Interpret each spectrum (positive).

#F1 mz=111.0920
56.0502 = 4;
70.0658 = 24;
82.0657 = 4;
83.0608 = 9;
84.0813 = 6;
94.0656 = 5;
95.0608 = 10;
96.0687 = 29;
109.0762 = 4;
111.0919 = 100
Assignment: Ion formula C6H11N2+; adduct and structure open. Elutes at 2.3 min. CE 35.
Peaks:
111.0919 C6H11N2+ precursor
95.0608 C5H7N2+ (CH4 lost)
94.0656 C6H8N+ (NH3 lost)
84.0813 C5H10N+ (HCN lost)
83.0608 C4H7N2+ (C2H4 lost)
82.0657 C5H8N+ (CH3N lost)
70.0658 C4H8N+ (C2H3N lost)
56.0502 C3H6N+ (C3H5N lost)

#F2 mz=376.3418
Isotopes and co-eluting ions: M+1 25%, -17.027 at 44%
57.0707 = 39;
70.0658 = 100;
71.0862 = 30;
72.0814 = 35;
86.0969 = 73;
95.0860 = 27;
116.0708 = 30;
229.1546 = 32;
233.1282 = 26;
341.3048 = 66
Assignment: Ion formula C21H46NO4+; adduct and structure open. Elutes at 2.2 min. CE 35.
Peaks:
341.3048 C21H41O3+ (H2O + NH3 lost)
95.0860 C7H11+
71.0862 C5H11+
57.0707 C4H9+

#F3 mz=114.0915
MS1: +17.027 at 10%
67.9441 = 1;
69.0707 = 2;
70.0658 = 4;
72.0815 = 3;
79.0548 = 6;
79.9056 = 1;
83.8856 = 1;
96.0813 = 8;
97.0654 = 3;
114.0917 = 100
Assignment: Ion formula C6H12NO+; adduct and structure open. Elutes at 1.9 min. CE 35.
Peaks:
114.0917 C6H12NO+ precursor
97.0654 C6H9O+ (NH3 lost)
96.0813 C6H10N+ (H2O lost)
79.0548 C6H7+ (H2O + NH3 lost)
72.0815 C4H10N+ (C2H2O lost)
70.0658 C4H8N+ (C2H4O lost)
69.0707 C5H9+ (CH3NO lost)

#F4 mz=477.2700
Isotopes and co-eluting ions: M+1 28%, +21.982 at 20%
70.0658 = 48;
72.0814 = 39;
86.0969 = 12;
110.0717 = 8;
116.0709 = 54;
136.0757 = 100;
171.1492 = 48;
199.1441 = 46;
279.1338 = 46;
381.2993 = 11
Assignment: Likely formula C24H36N4O6 ([M+H]+, ion C24H37N4O6+). Elutes at 2.2 min. CE 35.
Peaks:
279.1338 C14H19N2O4+
199.1441 C10H19N2O2+
171.1492 C9H19N2O+
136.0757 C8H10NO+
116.0709 C5H10NO2+
110.0717 C5H8N3+
86.0969 C5H12N+
72.0814 C4H10N+
70.0658 C4H8N+
Chance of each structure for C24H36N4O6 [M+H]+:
CC(C)C(N)C(=O)NC(C(=O)NC(Cc1ccc(O)cc1)C(=O)N1CCCC1C(=O)O)C(C)C (in silico) 0.19
something else 0.81

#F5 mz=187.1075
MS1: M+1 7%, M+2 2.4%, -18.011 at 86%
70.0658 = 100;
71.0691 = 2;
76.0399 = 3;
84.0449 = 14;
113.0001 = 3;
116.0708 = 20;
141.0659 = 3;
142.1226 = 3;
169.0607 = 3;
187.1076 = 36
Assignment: Likely formula C8H14N2O3 ([M+H]+, ion C8H15N2O3+). Elutes at 2.4 min. CE 35.
Peaks:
187.1076 C8H15N2O3+ precursor
116.0708 C5H10NO2+ (C3H5NO lost)
84.0449 C4H6NO+
70.0658 C4H8N+
Chance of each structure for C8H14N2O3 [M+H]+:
Alanyl-proline, CC(N)C(=O)N1CCCC1C(=O)O 0.39
something else 0.61

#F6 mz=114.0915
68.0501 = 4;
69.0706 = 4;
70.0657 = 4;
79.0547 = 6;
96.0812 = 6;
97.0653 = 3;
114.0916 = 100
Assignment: Ion formula C6H12NO+; adduct and structure open. Elutes at 2.1 min. CE 35.
Peaks:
114.0916 C6H12NO+ precursor
97.0653 C6H9O+ (NH3 lost)
96.0812 C6H10N+ (H2O lost)
79.0547 C6H7+ (H2O + NH3 lost)
70.0657 C4H8N+ (C2H4O lost)
69.0706 C5H9+ (CH3NO lost)
68.0501 C4H6N+ (C2H6O lost)

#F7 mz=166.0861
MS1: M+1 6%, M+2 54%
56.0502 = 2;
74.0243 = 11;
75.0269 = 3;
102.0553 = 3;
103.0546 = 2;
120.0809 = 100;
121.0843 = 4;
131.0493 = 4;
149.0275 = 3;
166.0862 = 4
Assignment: Ion formula C9H12NO2+; adduct and structure open. Elutes at 2.3 min. CE 35.
Peaks:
166.0862 C9H12NO2+ precursor
120.0809 C8H10N+ (CH2O2 lost)
74.0243 C2H4NO2+ (C7H8 lost)

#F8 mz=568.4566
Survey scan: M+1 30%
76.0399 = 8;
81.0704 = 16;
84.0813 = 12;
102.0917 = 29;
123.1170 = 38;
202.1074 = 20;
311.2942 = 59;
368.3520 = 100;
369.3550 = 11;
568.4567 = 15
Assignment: Ion formula C33H62NO6+; adduct and structure open. Elutes at 2.0 min. CE 35.
Peaks:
568.4567 C33H62NO6+ precursor
368.3520 C23H46NO2+
311.2942 C20H39O2+
202.1074 C9H16NO4+
123.1170 C9H15+
102.0917 C5H12NO+
84.0813 C5H10N+
81.0704 C6H9+
76.0399 C2H6NO2+

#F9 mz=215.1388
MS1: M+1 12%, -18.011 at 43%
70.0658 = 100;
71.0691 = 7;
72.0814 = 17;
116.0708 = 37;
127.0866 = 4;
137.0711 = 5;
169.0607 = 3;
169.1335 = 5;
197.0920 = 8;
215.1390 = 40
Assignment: Likely formula C10H18N2O3 ([M+H]+, ion C10H19N2O3+). Elutes at 2.4 min. CE 35.
Peaks:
215.1390 C10H19N2O3+ precursor
169.1335 C9H17N2O+ (CH2O2 lost)
137.0711 C7H9N2O+ (C3H10O2 lost)
127.0866 C6H11N2O+ (C4H8O2 lost)
116.0708 C5H10NO2+ (C5H9NO lost)
72.0814 C4H10N+
70.0658 C4H8N+

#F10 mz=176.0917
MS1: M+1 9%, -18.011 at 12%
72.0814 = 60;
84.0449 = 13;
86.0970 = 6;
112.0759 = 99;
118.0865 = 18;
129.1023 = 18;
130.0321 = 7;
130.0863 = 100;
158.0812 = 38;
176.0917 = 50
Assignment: Ion formula C7H14NO4+; adduct and structure open. Elutes at 2.1 min. CE 35.
Peaks:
176.0917 C7H14NO4+ precursor
158.0812 C7H12NO3+ (H2O lost)
130.0863 C6H12NO2+ (CH2O2 lost)
118.0865 C5H12NO2+ (C2H2O2 lost)
112.0759 C6H10NO+ (CH2O2 + H2O lost)
86.0970 C5H12N+ (C2H2O4 lost)
84.0449 C4H6NO+ (C3H8O3 lost)
72.0814 C4H10N+

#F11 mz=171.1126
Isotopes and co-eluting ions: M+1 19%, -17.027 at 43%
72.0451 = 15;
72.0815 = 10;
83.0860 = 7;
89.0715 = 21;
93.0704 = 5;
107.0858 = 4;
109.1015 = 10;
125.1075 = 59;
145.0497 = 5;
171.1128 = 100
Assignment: Ion formula C8H15N2O2+; adduct and structure open. Elutes at 2.0 min. CE 35.
Peaks:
171.1128 C8H15N2O2+ precursor
125.1075 C7H13N2+ (CH2O2 lost)
93.0704 C7H9+ (CH6N2O2 lost)
89.0715 C3H9N2O+ (C5H6O lost)
83.0860 C6H11+ (C2H4N2O2 lost)
72.0815 C4H10N+ (C4H5NO2 lost)
72.0451 C3H6NO+ (C5H9NO lost)

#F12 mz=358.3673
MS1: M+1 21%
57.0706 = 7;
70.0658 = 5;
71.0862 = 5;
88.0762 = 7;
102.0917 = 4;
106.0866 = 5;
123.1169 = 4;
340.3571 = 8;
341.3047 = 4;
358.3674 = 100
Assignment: Tentative composition C22H48NO2+. Elutes at 2.4 min. CE 35.
Peaks:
358.3674 C22H48NO2+ precursor
340.3571 C22H46NO+ (H2O lost)
123.1169 C9H15+
106.0866 C4H12NO2+
102.0917 C5H12NO+
88.0762 C4H10NO+
71.0862 C5H11+
70.0658 C4H8N+
57.0706 C4H9+

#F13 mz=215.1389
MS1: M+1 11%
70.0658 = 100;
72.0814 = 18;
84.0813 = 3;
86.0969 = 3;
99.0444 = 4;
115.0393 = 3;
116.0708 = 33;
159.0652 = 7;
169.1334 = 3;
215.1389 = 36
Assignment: C10H18N2O3, seen as [M+H]+. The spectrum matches H-Pro-Val-OH, CC(C)C(NC(=O)C1CCCN1)C(=O)O (MSI level 2). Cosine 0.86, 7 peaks. Elutes at 2.1 min. CE 35.
Peaks:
215.1389 C10H19N2O3+ precursor
169.1334 C9H17N2O+ (CH2O2 lost)
116.0708 C5H10NO2+ (piece *NC(C(=O)O)C(C)C)
86.0969 C5H12N+
84.0813 C5H10N+
72.0814 C4H10N+ valine immonium
70.0658 C4H8N+ pyrrolinium (proline/pyrrolidine immonium)

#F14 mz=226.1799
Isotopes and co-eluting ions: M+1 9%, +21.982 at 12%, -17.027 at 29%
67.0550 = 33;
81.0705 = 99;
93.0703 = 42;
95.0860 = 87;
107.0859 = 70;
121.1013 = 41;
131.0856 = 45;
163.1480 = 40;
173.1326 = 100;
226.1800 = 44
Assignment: Ion formula C13H24NO2+; adduct and structure open. Elutes at 1.7 min. CE 35.
Peaks:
226.1800 C13H24NO2+ precursor
173.1326 C13H17+ (2 H2O + NH3 lost)
163.1480 C12H19+ (CH5NO2 lost)
131.0856 C10H11+ (C3H13NO2 lost)
121.1013 C9H13+
107.0859 C8H11+
95.0860 C7H11+
93.0703 C7H9+
81.0705 C6H9+
67.0550 C5H7+

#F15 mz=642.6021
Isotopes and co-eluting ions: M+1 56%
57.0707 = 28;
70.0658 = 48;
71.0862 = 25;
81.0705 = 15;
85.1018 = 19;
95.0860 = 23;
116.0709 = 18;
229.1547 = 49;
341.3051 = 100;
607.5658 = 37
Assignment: Ion formula C39H80NO5+; adduct and structure open. Likely class: Glycerolipids. Elutes at 2.4 min. CE 35.
Peaks:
607.5658 C39H75O4+ (H2O + NH3 lost)
341.3051 C21H41O3+
95.0860 C7H11+
85.1018 C6H13+
81.0705 C6H9+
71.0862 C5H11+
57.0707 C4H9+

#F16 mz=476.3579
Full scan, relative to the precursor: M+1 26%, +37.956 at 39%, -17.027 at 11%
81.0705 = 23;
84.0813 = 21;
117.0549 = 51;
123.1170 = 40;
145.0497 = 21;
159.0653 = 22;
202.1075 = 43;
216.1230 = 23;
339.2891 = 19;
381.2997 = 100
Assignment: Ion formula C25H50NO7+; adduct and structure open. Elutes at 1.9 min. CE 35.
Peaks:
381.2997 C23H41O4+ (C2H9NO3 lost)
339.2891 C21H39O3+
216.1230 C10H18NO4+
202.1075 C9H16NO4+
159.0653 C7H11O4+
145.0497 C6H9O4+
123.1170 C9H15+
117.0549 C5H9O3+
81.0705 C6H9+

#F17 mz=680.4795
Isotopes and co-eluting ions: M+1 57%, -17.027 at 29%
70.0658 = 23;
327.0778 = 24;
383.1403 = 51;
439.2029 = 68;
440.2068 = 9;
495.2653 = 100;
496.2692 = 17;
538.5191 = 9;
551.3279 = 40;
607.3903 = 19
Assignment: Ion formula C42H67NO4P+; adduct and structure open. Elutes at 2.2 min. CE 35.
Peaks:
607.3903 C38H56O4P+ (C4H11N lost)
551.3279 C34H48O4P+
495.2653 C30H40O4P+
439.2029 C26H32O4P+
383.1403 C22H24O4P+
327.0778 C18H16O4P+

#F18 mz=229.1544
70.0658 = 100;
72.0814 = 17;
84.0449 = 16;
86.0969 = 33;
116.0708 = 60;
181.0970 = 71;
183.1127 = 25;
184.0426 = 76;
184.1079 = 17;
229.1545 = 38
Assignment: Likely formula C11H20N2O3 ([M+H]+, ion C11H21N2O3+). Elutes at 2.4 min. CE 35.
Peaks:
229.1545 C11H21N2O3+ precursor
183.1127 C9H15N2O2+ (C2H6O lost)
181.0970 C9H13N2O2+ (C2H8O lost)
116.0708 C5H10NO2+
86.0969 C5H12N+
84.0449 C4H6NO+
72.0814 C4H10N+
70.0658 C4H8N+

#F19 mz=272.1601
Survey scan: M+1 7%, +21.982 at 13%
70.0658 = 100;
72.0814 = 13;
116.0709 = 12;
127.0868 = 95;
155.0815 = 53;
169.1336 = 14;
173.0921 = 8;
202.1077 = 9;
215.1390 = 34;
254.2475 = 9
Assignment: Likely formula C12H21N3O4 ([M+H]+, ion C12H22N3O4+). Elutes at 2.3 min. CE 35.
Peaks:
215.1390 C10H19N2O3+ (C2H3NO lost)
202.1077 C9H16NO4+ (C3H6N2 lost)
173.0921 C7H13N2O3+ (C5H9NO lost)
169.1336 C9H17N2O+
155.0815 C7H11N2O2+
127.0868 C6H11N2O+
116.0709 C5H10NO2+
72.0814 C4H10N+
70.0658 C4H8N+
Chance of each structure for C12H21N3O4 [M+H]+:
Gly-Pro-Val, CC(C)C(NC(=O)C1CCCN1C(=O)CN)C(=O)O 0.51
something else 0.49

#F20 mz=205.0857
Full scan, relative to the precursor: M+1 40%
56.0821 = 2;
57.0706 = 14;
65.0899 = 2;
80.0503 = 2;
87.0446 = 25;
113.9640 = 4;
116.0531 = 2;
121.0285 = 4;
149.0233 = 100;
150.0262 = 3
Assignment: Unassigned. Elutes at 2.0 min. CE 35.

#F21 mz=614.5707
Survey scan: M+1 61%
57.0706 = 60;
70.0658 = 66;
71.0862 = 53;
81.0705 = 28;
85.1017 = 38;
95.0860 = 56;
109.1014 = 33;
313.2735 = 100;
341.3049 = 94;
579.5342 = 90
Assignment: Ion formula C37H76NO5+; adduct and structure open. Elutes at 2.3 min. CE 35.
Peaks:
579.5342 C37H71O4+ (H2O + NH3 lost)
341.3049 C21H41O3+
313.2735 C19H37O3+
109.1014 C8H13+
95.0860 C7H11+
85.1017 C6H13+
81.0705 C6H9+
71.0862 C5H11+
57.0706 C4H9+

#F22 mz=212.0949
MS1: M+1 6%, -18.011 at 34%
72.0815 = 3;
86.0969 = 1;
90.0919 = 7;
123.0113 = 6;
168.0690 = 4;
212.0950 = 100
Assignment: Ion formula C7H18NO4S+; adduct and structure open. Elutes at 1.9 min. CE 35.
Peaks:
212.0950 C7H18NO4S+ precursor
168.0690 C5H14NO3S+ (C2H4O lost)
123.0113 C3H7O3S+ (C4H11NO lost)
90.0919 C4H12NO+
86.0969 C5H12N+
72.0815 C4H10N+
Chance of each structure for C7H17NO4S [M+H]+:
C[N+](C)(CCO)CCCS(=O)(=O)[O-] 0.30
something else 0.70

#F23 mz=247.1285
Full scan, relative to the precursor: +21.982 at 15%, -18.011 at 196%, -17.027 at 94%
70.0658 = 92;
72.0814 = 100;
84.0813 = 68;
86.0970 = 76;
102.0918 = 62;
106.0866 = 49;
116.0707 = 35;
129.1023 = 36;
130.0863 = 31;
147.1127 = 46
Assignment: Likely formula C10H18N2O5 ([M+H]+, ion C10H19N2O5+). Elutes at 2.5 min. CE 35.
Peaks:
147.1127 C6H15N2O2+
130.0863 C6H12NO2+
129.1023 C6H13N2O+
116.0707 C5H10NO2+
106.0866 C4H12NO2+
102.0918 C5H12NO+
86.0970 C5H12N+
84.0813 C5H10N+
72.0814 C4H10N+
70.0658 C4H8N+

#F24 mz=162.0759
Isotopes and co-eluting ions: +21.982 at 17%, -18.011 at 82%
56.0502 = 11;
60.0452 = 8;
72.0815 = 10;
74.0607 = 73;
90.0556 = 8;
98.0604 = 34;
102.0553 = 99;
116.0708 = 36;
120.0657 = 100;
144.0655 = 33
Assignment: Likely formula C6H11NO4 ([M+H]+, ion C6H12NO4+). Elutes at 2.4 min. CE 35.
Peaks:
144.0655 C6H10NO3+ (H2O lost)
120.0657 C4H10NO3+ (C2H2O lost)
116.0708 C5H10NO2+ (CH2O2 lost)
102.0553 C4H8NO2+ (C2H4O2 lost)
98.0604 C5H8NO+ (CH2O2 + H2O lost)
90.0556 C3H8NO2+ (C3H4O2 lost)
74.0607 C3H8NO+ (C3H4O3 lost)
72.0815 C4H10N+ (C2H2O4 lost)
60.0452 C2H6NO+
56.0502 C3H6N+
Chance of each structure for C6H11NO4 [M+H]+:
N-acetyl-threonine, CC(=O)NC(C(=O)O)C(C)O 0.17
something else 0.83

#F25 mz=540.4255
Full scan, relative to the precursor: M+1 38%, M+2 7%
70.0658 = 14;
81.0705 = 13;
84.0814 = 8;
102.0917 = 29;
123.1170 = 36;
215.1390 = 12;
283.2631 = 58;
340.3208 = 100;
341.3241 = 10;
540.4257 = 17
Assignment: Likely formula C31H57NO6 ([M+H]+, ion C31H58NO6+). Elutes at 1.9 min. CE 35.
Peaks:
540.4257 C31H58NO6+ precursor
340.3208 C21H42NO2+
283.2631 C18H35O2+
123.1170 C9H15+
102.0917 C5H12NO+
84.0814 C5H10N+
81.0705 C6H9+
70.0658 C4H8N+
Chance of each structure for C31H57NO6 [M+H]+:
CCCCCCCCCCCCCCCC(=O)OCCN1C(C)(C)CC(OC(=O)CCC(=O)O)CC1(C)C (in silico) 0.23
something else 0.77

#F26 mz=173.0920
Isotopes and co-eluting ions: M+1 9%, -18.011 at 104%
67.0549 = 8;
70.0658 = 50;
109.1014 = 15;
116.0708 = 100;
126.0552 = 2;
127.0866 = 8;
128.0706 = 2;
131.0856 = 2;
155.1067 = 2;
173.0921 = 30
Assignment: Ion formula C7H13N2O3+; adduct and structure open. Elutes at 2.4 min. CE 35.
Peaks:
173.0921 C7H13N2O3+ precursor
127.0866 C6H11N2O+ (CH2O2 lost)
116.0708 C5H10NO2+ (C2H3NO lost)
70.0658 C4H8N+
67.0549 C5H7+

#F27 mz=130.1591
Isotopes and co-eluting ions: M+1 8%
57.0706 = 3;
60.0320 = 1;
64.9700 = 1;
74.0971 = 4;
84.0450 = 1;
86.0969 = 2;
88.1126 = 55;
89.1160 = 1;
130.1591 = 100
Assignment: Ion formula C8H20N+; adduct and structure open. Elutes at 2.0 min. CE 35.
Peaks:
130.1591 C8H20N+ precursor
88.1126 C5H14N+ (C3H6 lost)
74.0971 C4H12N+ (C4H8 lost)
57.0706 C4H9+ (C4H11N lost)

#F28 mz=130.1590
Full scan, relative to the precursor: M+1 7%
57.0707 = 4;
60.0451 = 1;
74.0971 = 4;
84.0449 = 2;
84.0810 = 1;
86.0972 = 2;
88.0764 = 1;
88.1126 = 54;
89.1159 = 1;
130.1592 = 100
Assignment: Ion formula C8H20N+; adduct and structure open. Elutes at 1.8 min. CE 35.
Peaks:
130.1592 C8H20N+ precursor
88.1126 C5H14N+ (C3H6 lost)
74.0971 C4H12N+ (C4H8 lost)
57.0707 C4H9+ (C4H11N lost)

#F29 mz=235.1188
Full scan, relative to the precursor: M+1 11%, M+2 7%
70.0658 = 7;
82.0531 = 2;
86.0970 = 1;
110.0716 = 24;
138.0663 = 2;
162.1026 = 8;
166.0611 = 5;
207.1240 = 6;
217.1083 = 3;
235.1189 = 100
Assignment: Cyclo(his-pro), C11H14N4O2, [M+H]+, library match (level 2). SMILES O=C1NC(Cc2cnc[nH]2)C(=O)N2CCCC12. Elutes at 2.3 min. CE 35.
Peaks:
235.1189 C11H15N4O2+ precursor
217.1083 C11H13N4O+ (H2O lost)
207.1240 C10H15N4O+ (CO lost)
166.0611 C7H8N3O2+ (C4H7N lost)
162.1026 C9H12N3+ (C2H3NO2 lost)
138.0663 C6H8N3O+ (C5H7NO lost)
110.0716 C5H8N3+
70.0658 C4H8N+

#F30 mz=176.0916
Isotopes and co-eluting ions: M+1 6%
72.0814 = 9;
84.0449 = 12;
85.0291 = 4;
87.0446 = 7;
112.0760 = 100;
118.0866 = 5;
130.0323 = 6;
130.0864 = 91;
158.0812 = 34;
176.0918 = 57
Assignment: Level 2: C7H13NO4 | [M+H]+ | CCNC(CCC(=O)O)C(=O)O. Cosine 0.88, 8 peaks. Elutes at 2.4 min. CE 35.
Peaks:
176.0918 C7H14NO4+ precursor
158.0812 C7H12NO3+ (H2O lost)
130.0864 C6H12NO2+ (CH2O2 lost)
112.0760 C6H10NO+ (CH2O2 + H2O lost)
85.0291 C4H5O2+ (C3H9NO2 lost)
84.0449 C4H6NO+ (C3H8O3 lost)

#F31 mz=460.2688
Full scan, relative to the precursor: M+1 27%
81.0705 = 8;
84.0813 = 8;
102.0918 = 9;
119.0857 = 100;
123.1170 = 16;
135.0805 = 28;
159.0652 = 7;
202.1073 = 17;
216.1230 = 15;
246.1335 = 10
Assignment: Tentative composition C26H38NO6+. Elutes at 1.7 min. CE 35.
Peaks:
246.1335 C11H20NO5+
216.1230 C10H18NO4+
202.1073 C9H16NO4+
159.0652 C7H11O4+
135.0805 C9H11O+
123.1170 C9H15+
119.0857 C9H11+
102.0918 C5H12NO+
84.0813 C5H10N+
81.0705 C6H9+

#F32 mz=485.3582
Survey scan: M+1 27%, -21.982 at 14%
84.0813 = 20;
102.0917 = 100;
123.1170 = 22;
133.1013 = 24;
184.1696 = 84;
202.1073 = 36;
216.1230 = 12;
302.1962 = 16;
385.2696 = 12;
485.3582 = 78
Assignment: Likely formula C26H48N2O6 ([M+H]+, ion C26H49N2O6+). Elutes at 1.9 min. CE 35.
Peaks:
485.3582 C26H49N2O6+ precursor
385.2696 C20H37N2O5+
302.1962 C15H28NO5+
216.1230 C10H18NO4+
202.1073 C9H16NO4+
184.1696 C11H22NO+
133.1013 C10H13+
123.1170 C9H15+
102.0917 C5H12NO+
84.0813 C5H10N+
Chance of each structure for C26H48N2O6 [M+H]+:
CC1(C)CC(OC(=O)CCC(=O)OC2CC(C)(C)N(CCO)C(C)(C)C2)CC(C)(C)N1CCO 0.15
CC1(C)CC(O)CC(C)(C)N1CCOC(=O)CCC(=O)OCCN1C(C)(C)CC(O)CC1(C)C (in silico) 0.05
something else 0.80

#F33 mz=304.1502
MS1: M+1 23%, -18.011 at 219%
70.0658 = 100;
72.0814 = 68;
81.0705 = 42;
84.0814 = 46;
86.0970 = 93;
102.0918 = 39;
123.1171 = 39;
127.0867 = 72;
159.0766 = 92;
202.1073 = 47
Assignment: Likely formula C12H21N3O6 ([M+H]+, ion C12H22N3O6+). Elutes at 2.3 min. CE 35.
Peaks:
202.1073 C9H16NO4+
159.0766 C6H11N2O3+
127.0867 C6H11N2O+
123.1171 C9H15+
102.0918 C5H12NO+
86.0970 C5H12N+
84.0814 C5H10N+
81.0705 C6H9+
72.0814 C4H10N+
70.0658 C4H8N+

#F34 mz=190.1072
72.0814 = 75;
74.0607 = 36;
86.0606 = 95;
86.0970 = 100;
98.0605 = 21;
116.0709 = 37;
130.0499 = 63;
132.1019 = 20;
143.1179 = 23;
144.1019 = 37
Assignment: Ion formula C8H16NO4+; adduct and structure open. Elutes at 2.3 min. CE 35.
Peaks:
144.1019 C7H14NO2+ (CH2O2 lost)
132.1019 C6H14NO2+ (C2H2O2 lost)
130.0499 C5H8NO3+ (C3H8O lost)
116.0709 C5H10NO2+ (C3H6O2 lost)
98.0605 C5H8NO+ (C3H8O3 lost)
86.0970 C5H12N+
86.0606 C4H8NO+
74.0607 C3H8NO+
72.0814 C4H10N+

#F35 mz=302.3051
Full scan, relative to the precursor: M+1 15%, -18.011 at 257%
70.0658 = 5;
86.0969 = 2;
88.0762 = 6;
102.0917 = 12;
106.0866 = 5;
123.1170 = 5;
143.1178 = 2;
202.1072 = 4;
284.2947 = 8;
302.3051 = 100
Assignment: Ion formula C18H40NO2+; adduct and structure open. Elutes at 2.4 min. CE 35.
Peaks:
302.3051 C18H40NO2+ precursor
284.2947 C18H38NO+ (H2O lost)
123.1170 C9H15+

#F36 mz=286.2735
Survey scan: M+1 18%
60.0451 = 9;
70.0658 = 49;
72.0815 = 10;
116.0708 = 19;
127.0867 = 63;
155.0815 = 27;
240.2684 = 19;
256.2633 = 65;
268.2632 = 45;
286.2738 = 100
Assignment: Ion formula C17H36NO2+; adduct and structure open. Elutes at 2.5 min. CE 35.
Peaks:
286.2738 C17H36NO2+ precursor
268.2632 C17H34NO+ (H2O lost)
256.2633 C16H34NO+ (CH2O lost)
240.2684 C16H34N+ (CH2O2 lost)
116.0708 C5H10NO2+
72.0815 C4H10N+
70.0658 C4H8N+
60.0451 C2H6NO+

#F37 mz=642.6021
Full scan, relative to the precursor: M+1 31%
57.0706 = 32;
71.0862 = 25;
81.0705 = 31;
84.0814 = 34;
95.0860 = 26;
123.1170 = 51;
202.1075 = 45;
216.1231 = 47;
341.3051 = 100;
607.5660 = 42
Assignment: Ion formula C39H80NO5+; adduct and structure open. Likely class: Glycerolipids. Elutes at 1.7 min. CE 35.
Peaks:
607.5660 C39H75O4+ (H2O + NH3 lost)
341.3051 C21H41O3+
216.1231 C10H18NO4+
202.1075 C9H16NO4+
123.1170 C9H15+
95.0860 C7H11+
81.0705 C6H9+
71.0862 C5H11+
57.0706 C4H9+

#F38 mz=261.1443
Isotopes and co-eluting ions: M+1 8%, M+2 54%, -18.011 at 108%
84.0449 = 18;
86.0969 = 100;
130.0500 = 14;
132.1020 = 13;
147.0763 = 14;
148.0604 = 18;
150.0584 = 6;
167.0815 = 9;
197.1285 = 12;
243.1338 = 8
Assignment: Formula C11H20N2O5, ion [M+H]+. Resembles Leu-Glu (CC(C)CC(N)C(=O)NC(CCC(=O)O)C(=O)O) but not peak for peak; possibly an isomer. The isomer Isoleucylglutamate (CCC(C)C(N)C(=O)NC(CCC(=O)O)C(=O)O) fits about as well. Elutes at 2.1 min. CE 35.
Peaks:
243.1338 C11H19N2O4+ (H2O lost)
148.0604 C5H10NO4+
147.0763 C5H11N2O3+
130.0500 C5H8NO3+
86.0969 C5H12N+
84.0449 C4H6NO+

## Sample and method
Organism: Bacteroides fragilis
Instrument: Thermo Q-Exactive HF
Time: 24 h
Strain: ATCC 25285
Method: HILIC-HRMS
Treatment: 13C-labelled inulin tracer
Material: microbial cells
Sample: sample source: Bacteroides fragilis cells
Dataset: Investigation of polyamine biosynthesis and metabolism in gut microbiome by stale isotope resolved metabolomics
